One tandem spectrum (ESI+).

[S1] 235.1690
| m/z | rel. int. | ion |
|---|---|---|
| 107.0859 | 11 | C8H11+ |
| 119.0857 | 16 | C9H11+ |
| 125.0598 | 21 | C7H9O2+ |
| 133.1013 | 15 | C10H13+ |
| 135.0805 | 22 | C9H11O+ |
| 149.0963 | 14 | C10H13O+ (loss of C5H10O) |
| 161.0961 | 25 | C11H13O+ (loss of C4H10O) |
| 179.1066 | 83 | C11H15O2+ (loss of C4H8) |
| 217.1585 | 38 | C15H21O+ (loss of H2O) |
| 235.1690 | 100 | precursor |
Assignment: Ion C15H23O2+, likely [M+H]+ of C15H22O2; structure open. (p = 0.85). Elutes at 6.2 min.

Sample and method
Source given for the study: environmental samples
Acquired on: Q Exactive
Preparation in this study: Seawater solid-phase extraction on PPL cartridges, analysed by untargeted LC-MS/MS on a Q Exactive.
Material: coastal sea water DOM
Extract: PPL solid-phase extraction
Data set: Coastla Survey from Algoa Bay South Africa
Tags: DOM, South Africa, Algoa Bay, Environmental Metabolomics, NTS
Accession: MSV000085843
